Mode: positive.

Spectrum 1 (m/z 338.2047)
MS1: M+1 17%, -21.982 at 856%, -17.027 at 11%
55.0543 : 16% = C4H7+ | 93.9259 : 17% | 140.0687 : 39% = C5H11NNaO2+ | 211.0263 : 16% | 239.1369 : 100% = C10H20N2NaO3+ (C5H9NO lost) |
338.2037 : 97% = C15H29N3NaO4+ (precursor)
Annotation: The ion is C15H29N3NaO4+. tR 85 s. Collision energy 50.
Possible structures for C15H29N3O4 [M+Na]+ (probability): CC(C)C(N)C(=O)NC(C(=O)NC(C(=O)O)C(C)C)C(C)C 28%; Ile-Ala-Ile, CCC(C)C(N)C(=O)NC(C)C(=O)NC(C(=O)O)C(C)CC 11%; Ala-Ile-Ile, CCC(C)C(NC(=O)C(NC(=O)C(C)N)C(C)CC)C(=O)O 8%; Ala-Leu-Ile, CCC(C)C(NC(=O)C(CC(C)C)NC(=O)C(C)N)C(=O)O 5%; Ala-Ile-Leu, CCC(C)C(NC(=O)C(C)N)C(=O)NC(CC(C)C)C(=O)O 4%; none of these 44%

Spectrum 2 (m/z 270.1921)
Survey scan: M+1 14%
60.0557 : 8% | 70.0652 : 22% = C4H8N+ | 84.0809 : 27% = C5H10N+ | 85.0398 : 12% = C3H5N2O+ | 86.0962 : 35% = C5H12N+ |
98.0600 : 50% = C5H8NO+ | 99.0230 : 6% | 112.0757 : 27% = C6H10NO+ | 113.0348 : 10% = C4H5N2O2+ | 113.1076 : 15% = C6H13N2+ |
138.1270 : 14% = C9H16N+ | 141.1025 : 20% = C7H13N2O+ | 166.1223 : 15% = C10H16NO+ | 183.1491 : 66% = C10H19N2O+ (C2H5N3O lost) | 211.1438 : 100% = C11H19N2O2+ (CH5N3 lost) |
225.1593 : 37% | 242.1871 : 11% | 247.9576 : 7% | 253.1661 : 8% = C12H21N4O2+ (NH3 lost) | 270.1908 : 37% = C12H24N5O2+ (precursor)
Annotation: Ion C12H24N5O2+, likely [M+H]+ of C12H23N5O2; structure open. Class: Carboxylic acids and derivatives. tR 85 s. Collision energy 50.
Possible structures for C12H23N5O2 [M+H]+ (probability): cyclo(L-Leu-Arg), CC(C)CC1NC(=O)C(CCCNC(=N)N)NC1=O 44%; CCC(C)C1NC(=O)C(CCCNC(=N)N)NC1=O (in silico) 7%; none of these 49%

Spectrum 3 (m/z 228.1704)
69.0700 : 19% = C5H9+ | 70.0650 : 100% = C4H8N+ | 72.0808 : 37% = C4H10N+ | 82.0653 : 11% = C5H8N+ | 84.0807 : 59% = C5H10N+ |
86.0965 : 42% = C5H12N+ | 87.0998 : 25% | 99.0554 : 28% = C4H7N2O+ | 99.0921 : 16% = C5H11N2+ | 112.0757 : 22% = C6H10NO+ |
125.9820 : 11% | 127.0868 : 41% = C6H11N2O+ | 138.1283 : 17% = C9H16N+ (C2H6N2O2 lost) | 141.1026 : 11% = C7H13N2O+ (C4H9NO lost) | 155.1167 : 12% = C8H15N2O+ (C3H7NO lost) |
175.8127 : 10% | 183.1117 : 24% = C9H15N2O2+ (C2H7N lost) | 183.1495 : 27% = C10H19N2O+ (CH3NO lost) | 211.1445 : 87% = C11H19N2O2+ (NH3 lost) | 221.0614 : 12% |
228.1711 : 20% = C11H22N3O2+ (precursor)
Annotation: The ion is C11H22N3O2+. tR 86 s. Collision energy 50.
Possible structures for C11H21N3O2 [M+H]+ (probability): CC(C)CC1NC(=O)C(CCCN)NC1=O (in silico) 7%; 3-(4-aminobutyl)-6-propan-2-ylpiperazine-2,5-dione, CC(C)C1NC(=O)C(CCCCN)NC1=O (in silico) 4%; none of these 89%

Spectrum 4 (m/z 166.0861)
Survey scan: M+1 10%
83.0603 : 2% | 93.0697 : 3% | 103.0541 : 16% = C8H7+ (CH5NO2 lost) | 107.0492 : 2% | 110.0712 : 9% |
120.0807 : 100% = C8H10N+ (CH2O2 lost) | 131.0492 : 3%
Annotation: The ion is C9H12NO2+. Class: Carboxylic acids and derivatives. Possibly formed in the source. tR 86 s. Collision energy 50.

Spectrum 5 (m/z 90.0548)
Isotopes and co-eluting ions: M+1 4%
44.0494 : 100% = C2H6N+ (CH2O2 lost) | 90.0550 : 3% = C3H8NO2+ (precursor)
Annotation: The ion is C3H8NO2+. tR 86 s. Collision energy 50.
Possible structures for C3H7NO2 [M+H]+ (probability): Alanine, CC(N)C(=O)O 5%; beta-Alanine, NCCC(=O)O 5%; Sarcosine, CNCC(=O)O 5%; none of these 85%

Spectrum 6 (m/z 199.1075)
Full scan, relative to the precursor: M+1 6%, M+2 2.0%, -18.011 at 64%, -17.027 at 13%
55.0542 : 12% = C4H7+ | 56.0495 : 8% = C3H6N+ | 58.0652 : 3% | 61.0284 : 4% = C2H5O2+ | 69.0697 : 14% = C5H9+ |
70.0650 : 61% = C4H8N+ | 72.0807 : 86% = C4H10N+ | 74.0601 : 3% | 82.0644 : 3% | 84.0441 : 5% = C4H6NO+ |
86.0963 : 100% = C5H12N+ | 97.0762 : 7% = C5H9N2+ | 107.0604 : 3% | 108.0682 : 3% | 109.0761 : 7% = C6H9N2+ (C3H6O3 lost) |
121.0759 : 19% = C7H9N2+ (C2H6O3 lost) | 125.0708 : 21% = C6H9N2O+ (C3H6O2 lost) | 133.0758 : 6% = C8H9N2+ (CH6O3 lost) | 135.0806 : 3% | 135.0916 : 17% = C8H11N2+ (CH2O2 + H2O lost) |
137.0709 : 3% | 145.0754 : 3% | 151.0865 : 5% = C8H11N2O+ (CH4O2 lost) | 153.1022 : 19% = C8H13N2O+ (CH2O2 lost) | 153.1386 : 12% |
163.0867 : 21% = C9H11N2O+ (2 H2O lost) | 181.0964 : 15% = C9H13N2O2+ (H2O lost) | 199.1062 : 14% = C9H15N2O3+ (precursor)
Annotation: The ion is C9H15N2O3+. tR 86 s. Collision energy 50.

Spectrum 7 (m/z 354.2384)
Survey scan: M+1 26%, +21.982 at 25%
54.0338 : 4% = C3H4N+ | 69.0699 : 5% = C5H9+ | 70.0650 : 2% | 82.0650 : 52% = C5H8N+ | 86.0965 : 5% = C5H12N+ |
98.0962 : 3% | 110.0600 : 5% = C6H8NO+ | 111.0925 : 3% | 127.0862 : 13% = C6H11N2O+ | 128.0712 : 4% = C6H10NO2+ |
138.1278 : 4% = C9H16N+ | 139.0862 : 15% = C7H11N2O+ | 167.1547 : 13% = C10H19N2+ | 177.1384 : 10% = C11H17N2+ | 195.1489 : 100% = C11H19N2O+ |
196.9448 : 2% | 255.1278 : 3% | 285.8147 : 3%
Annotation: Ion C18H32N3O4+, likely [M+H]+ of C18H31N3O4; structure open. tR 86 s. Collision energy 50.

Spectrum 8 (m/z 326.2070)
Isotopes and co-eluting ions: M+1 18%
70.0650 : 100% = C4H8N+ | 86.0965 : 7% = C5H12N+ | 98.0602 : 4% = C5H8NO+ | 116.0707 : 6% = C5H10NO2+ | 183.1490 : 11% = C10H19N2O+ |
229.1540 : 10% = C11H21N2O3+ (C5H7NO lost)
Annotation: The ion is C16H28N3O4+. tR 86 s. Collision energy 50.

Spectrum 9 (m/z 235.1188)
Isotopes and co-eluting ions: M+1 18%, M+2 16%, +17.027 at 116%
70.0650 : 36% = C4H8N+ | 81.0452 : 5% = C4H5N2+ | 82.0526 : 19% | 83.0605 : 6% = C4H7N2+ | 93.0445 : 6% = C5H5N2+ |
110.0711 : 100% = C5H8N3+ | 120.0817 : 5% | 162.1026 : 13% = C9H12N3+ (C2H3NO2 lost) | 166.0615 : 6% = C7H8N3O2+ (C4H7N lost) | 207.1241 : 5% = C10H15N4O+ (CO lost) |
235.1185 : 89% = C11H15N4O2+ (precursor)
Annotation: [M+H]+ of Cyclo(his-pro) (C11H14N4O2); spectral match. O=C1NC(Cc2cnc[nH]2)C(=O)N2CCCC12. tR 86 s. Collision energy 50.

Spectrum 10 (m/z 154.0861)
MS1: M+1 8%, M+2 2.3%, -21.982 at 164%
43.0175 : 1% | 53.0384 : 1% | 55.0541 : 6% = C4H7+ (C4H5NO2 lost) | 56.0492 : 1% | 68.0494 : 1% |
79.0541 : 2% = C6H7+ (C2H5NO2 lost) | 80.0493 : 3% = C5H6N+ (C3H6O2 lost) | 81.0697 : 6% = C6H9+ (C2H3NO2 lost) | 84.0805 : 8% = C5H10N+ (C3H2O2 lost) | 91.0540 : 2% |
93.0572 : 3% | 96.0445 : 2% | 97.0286 : 1% | 98.0597 : 1% | 98.0961 : 2% |
108.0807 : 57% = C7H10N+ (CH2O2 lost) | 109.0887 : 1% | 112.0756 : 1% | 126.0547 : 4% = C6H8NO2+ (C2H4 lost) | 126.0910 : 6% = C7H12NO+ (CO lost) |
136.0757 : 19% = C8H10NO+ (H2O lost) | 154.0861 : 100% = C8H12NO2+ (precursor)
Annotation: The ion is C8H12NO2+. tR 87 s. Collision energy 50.
Possible structures for C8H11NO2 [M+H]+ (probability): 3-pyrrolidin-1-yl-2H-furan-5-one, O=C1C=C(N2CCCC2)CO1 12%; none of these 88%

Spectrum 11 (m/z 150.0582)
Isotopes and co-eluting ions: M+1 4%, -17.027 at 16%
56.0494 : 100% = C3H6N+ (C2H6O2S lost) | 61.0106 : 65% = C2H5S+ (C3H7NO2 lost) | 65.9770 : 4% | 74.0236 : 11% = C2H4NO2+ (C3H8S lost) | 85.0281 : 4% = C4H5O2+ (CH7NS lost) |
86.0598 : 5% | 87.0262 : 9% = C4H7S+ (CH5NO2 lost) | 102.0548 : 10% = C4H8NO2+ (CH4S lost) | 104.0529 : 38% = C4H10NS+ (CH2O2 lost) | 133.0314 : 24% = C5H9O2S+ (NH3 lost)
Annotation: C5H11NO2S, seen as [M+H]+. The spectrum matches Methionine, CSCCC(N)C(=O)O (MSI level 2). tR 87 s. Collision energy 50.

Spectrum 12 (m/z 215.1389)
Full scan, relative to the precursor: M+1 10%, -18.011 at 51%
56.0495 : 4% | 57.0336 : 3% | 70.0650 : 100% = C4H8N+ | 72.0808 : 2% = C4H10N+ | 84.0444 : 5% = C4H6NO+ |
86.0964 : 7% = C5H12N+ | 132.0655 : 6% | 169.1341 : 2% = C9H17N2O+ (CH2O2 lost) | 215.1404 : 3% = C10H19N2O3+ (precursor)
Annotation: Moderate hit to H-Pro-Val-OH, CC(C)C(NC(=O)C1CCCN1)C(=O)O; C10H18N2O3 as [M+H]+. The formula is firmer than the structure. tR 87 s. Collision energy 50.

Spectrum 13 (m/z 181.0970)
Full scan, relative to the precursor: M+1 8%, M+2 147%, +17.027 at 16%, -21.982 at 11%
54.0336 : 5% = C3H4N+ | 55.0541 : 5% = C4H7+ | 68.0494 : 3% = C4H6N+ | 70.0651 : 42% = C4H8N+ | 82.0651 : 36% = C5H8N+ (C4H5NO2 lost) |
84.0443 : 12% = C4H6NO+ (C5H7NO lost) | 114.0546 : 3% = C5H8NO2+ (C4H5N lost) | 124.1117 : 4% | 125.0709 : 50% = C6H9N2O+ (C3H4O lost) | 128.0702 : 2% = C6H10NO2+ (C3H3N lost) |
139.0862 : 3% = C7H11N2O+ (C2H2O lost) | 153.1021 : 9% = C8H13N2O+ (CO lost) | 153.1389 : 14% | 163.0861 : 3% = C9H11N2O+ (H2O lost) | 163.1234 : 5% |
181.0971 : 100% = C9H13N2O2+ (precursor)
Annotation: The ion is C9H13N2O2+. tR 87 s. Collision energy 50.

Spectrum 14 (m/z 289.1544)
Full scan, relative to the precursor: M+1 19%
69.0695 : 4% | 70.0650 : 100% = C4H8N+ | 96.0806 : 4% = C6H10N+ | 118.0642 : 4% = C8H8N+ | 120.0809 : 12% = C8H10N+ |
130.0654 : 10% = C9H8N+ | 132.0440 : 4% | 146.0962 : 46% = C10H12N+ | 156.1009 : 4% | 158.0603 : 11% = C10H8NO+ |
175.0871 : 4% = C10H11N2O+ | 192.1019 : 45% = C11H14NO2+ (C5H7NO lost) | 243.1500 : 9% | 289.1577 : 5% = C16H21N2O3+ (precursor)
Annotation: Ion C16H21N2O3+, likely [M+H]+ of C16H20N2O3; structure open. Class: Carboxylic acids and derivatives. tR 87 s. Collision energy 50.

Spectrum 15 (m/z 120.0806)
42.0338 : 2% | 56.0494 : 28% = C3H6N+ (C5H4 lost) | 57.0333 : 2% | 67.9122 : 1% | 74.0599 : 27% |
77.0385 : 4% = C6H5+ (C2H5N lost) | 84.0443 : 2% | 91.0539 : 4% = C7H7+ (CH3N lost) | 93.0697 : 10% = C7H9+ (HCN lost) | 95.0489 : 1% |
102.0546 : 5% | 103.0541 : 49% = C8H7+ (NH3 lost) | 105.0447 : 2% | 120.0806 : 100% = C8H10N+ (precursor)
Annotation: The ion is C8H10N+. tR 87 s. Collision energy 50.

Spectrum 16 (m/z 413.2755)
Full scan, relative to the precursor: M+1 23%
51.9146 : 4% | 55.0545 : 5% = C4H7+ | 57.0370 : 4% | 70.0650 : 100% = C4H8N+ | 72.0807 : 50% = C4H10N+ |
116.0719 : 4% | 134.8505 : 4% | 169.1328 : 26% = C9H17N2O+ | 171.1493 : 9% = C9H19N2O+ | 197.1277 : 19% = C10H17N2O2+ |
232.2154 : 4% | 296.1926 : 4% | 314.9556 : 4% | 356.7388 : 6%
Annotation: Ion C20H37N4O5+, likely [M+H]+ of C20H36N4O5; structure open. Class: Polypeptides. tR 87 s. Collision energy 50.
Possible structures for C20H36N4O5 [M+H]+ (probability): CC(C)C(NC(=O)C(NC(=O)C(NC(=O)C1CCCN1)C(C)C)C(C)C)C(=O)O (in silico) 20%; none of these 80%

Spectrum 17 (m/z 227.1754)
68.0456 : 3% | 68.0492 : 18% = C4H6N+ | 69.0699 : 13% = C5H9+ | 70.0650 : 66% = C4H8N+ | 72.0810 : 6% = C4H10N+ |
82.0652 : 10% = C5H8N+ | 84.0441 : 4% = C4H6NO+ | 84.0809 : 4% | 86.0601 : 13% = C4H8NO+ | 86.0963 : 100% = C5H12N+ |
98.9286 : 3% | 105.0699 : 6% = C8H9+ | 113.0710 : 4% = C5H9N2O+ | 114.0550 : 7% = C5H8NO2+ | 124.1124 : 4% = C8H14N+ |
125.0711 : 13% = C6H9N2O+ | 153.1391 : 10% = C9H17N2+ (C3H6O2 lost) | 181.0775 : 5% | 181.0966 : 3% | 181.1344 : 14% |
199.0864 : 13% | 210.1316 : 6%
Annotation: The ion is C12H23N2O2+. Class: Carboxylic acids and derivatives. tR 87 s. Collision energy 50.

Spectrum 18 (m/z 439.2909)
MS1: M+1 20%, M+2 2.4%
70.0650 : 100% = C4H8N+ | 86.0963 : 17% = C5H12N+ | 98.0599 : 11% = C5H8NO+ | 126.0550 : 5% = C6H8NO2+ | 181.1331 : 5% = C10H17N2O+ |
183.1494 : 7% = C10H19N2O+ | 211.1442 : 3% | 229.1545 : 22% = C11H21N2O3+ | 326.2071 : 12% = C16H28N3O4+
Annotation: Ion C22H39N4O5+, likely [M+H]+ of C22H38N4O5; structure open. Class: Polypeptides. tR 88 s. Collision energy 50.
Possible structures for C22H38N4O5 [M+H]+ (probability): CC(C)CC(N)C(=O)N1CCCC1C(=O)N1CCCC1C(=O)NC(CC(C)C)C(=O)O 4%; CCC(C)C(NC(=O)C1CCCN1C(=O)C1CCCN1C(=O)C(N)CC(C)C)C(=O)O (in silico) 4%; CCC(C)C(N)C(=O)N1CCCC1C(=O)N1CCCC1C(=O)NC(C(=O)O)C(C)CC (in silico) 3%; CCC(C)C(N)C(=O)N1CCCC1C(=O)N1CCCC1C(=O)NC(CC(C)C)C(=O)O (in silico) 3%; none of these 86%

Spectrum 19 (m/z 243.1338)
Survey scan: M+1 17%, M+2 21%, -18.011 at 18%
50.0058 : 3% | 56.0494 : 7% = C3H6N+ | 69.0696 : 6% = C5H9+ | 70.0651 : 17% = C4H8N+ | 84.0442 : 100% = C4H6NO+ |
84.0805 : 17% = C5H10N+ | 85.0399 : 5% = C3H5N2O+ | 86.0963 : 98% = C5H12N+ | 98.0598 : 27% = C5H8NO+ | 98.0962 : 23% = C6H12N+ |
126.0547 : 5% = C6H8NO2+ | 129.0654 : 7% = C5H9N2O2+ | 132.1016 : 23% = C6H14NO2+ | 142.1060 : 4% | 197.1286 : 13% = C10H17N2O2+ (CH2O2 lost) |
226.1640 : 10%
Annotation: The ion is C11H19N2O4+. tR 88 s. Collision energy 50.

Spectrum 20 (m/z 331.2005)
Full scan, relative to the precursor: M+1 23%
70.0650 : 100% = C4H8N+ | 72.0809 : 8% = C4H10N+ | 86.0964 : 21% = C5H12N+ | 91.0541 : 13% = C7H7+ | 105.0700 : 20% = C8H9+ |
119.0732 : 8% | 132.0807 : 9% = C9H10N+ | 168.8919 : 6% | 188.1434 : 23% = C13H18N+ | 234.1484 : 54% = C14H20NO2+ (C5H7NO lost) |
275.7358 : 6%
Annotation: The ion is C19H27N2O3+. tR 88 s. Collision energy 50.

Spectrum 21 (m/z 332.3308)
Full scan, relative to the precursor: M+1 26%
58.0650 : 40% = C3H8N+ | 86.0962 : 4% | 91.0541 : 100% = C7H7+ | 240.2685 : 24% = C16H34N+ (C7H8 lost) | 332.3310 : 38% = C23H42N+ (precursor)
Annotation: The ion is C23H42N+. Class: Benzene and substituted derivatives. tR 89 s. Collision energy 50.

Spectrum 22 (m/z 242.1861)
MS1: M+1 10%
59.0490 : 27% = C3H7O+ | 67.0543 : 7% = C5H7+ | 69.0700 : 19% = C5H9+ | 70.0650 : 31% = C4H8N+ | 71.0684 : 11% |
73.0394 : 8% = C2H5N2O+ | 82.0653 : 15% = C5H8N+ | 83.0684 : 4% | 84.0447 : 5% = C4H6NO+ | 84.0807 : 76% = C5H10N+ |
85.0396 : 33% = C3H5N2O+ | 85.0648 : 4% = C5H9O+ | 86.0964 : 69% = C5H12N+ | 96.0807 : 7% = C6H10N+ | 112.0756 : 29% = C6H10NO+ |
113.0345 : 12% = C4H5N2O2+ | 113.1070 : 32% = C6H13N2+ | 129.0547 : 11% | 129.1022 : 11% = C6H13N2O+ | 141.1023 : 53% = C7H13N2O+ |
152.1436 : 17% = C10H18N+ (C2H6N2O2 lost) | 169.0977 : 6% = C8H13N2O2+ (C4H11N lost) | 180.1391 : 4% | 196.1528 : 12% | 197.1310 : 4% |
197.1647 : 31% = C11H21N2O+ (CH3NO lost) | 225.1598 : 100% = C12H21N2O2+ (NH3 lost) | 242.1849 : 24% = C12H24N3O2+ (precursor)
Annotation: Ion C12H24N3O2+, likely [M+H]+ of C12H23N3O2; structure open. tR 89 s. Collision energy 50.
Possible structures for C12H23N3O2 [M+H]+ (probability): 3-(4-aminobutyl)-6-(2-methylpropyl)piperazine-2,5-dione, CC(C)CC1NC(=O)C(CCCCN)NC1=O 34%; 3-(4-aminobutyl)-6-[(2S)-butan-2-yl]piperazine-2,5-dione, CCC(C)C1NC(=O)C(CCCCN)NC1=O (in silico) 12%; none of these 54%

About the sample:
Organism: Escherichia coli
Acquired on: Thermo Orbitrap Exploris 240
Time: 4 h
Strain: clinical isolate
Material: culture supernatant
Dose: 4x MIC
Dataset: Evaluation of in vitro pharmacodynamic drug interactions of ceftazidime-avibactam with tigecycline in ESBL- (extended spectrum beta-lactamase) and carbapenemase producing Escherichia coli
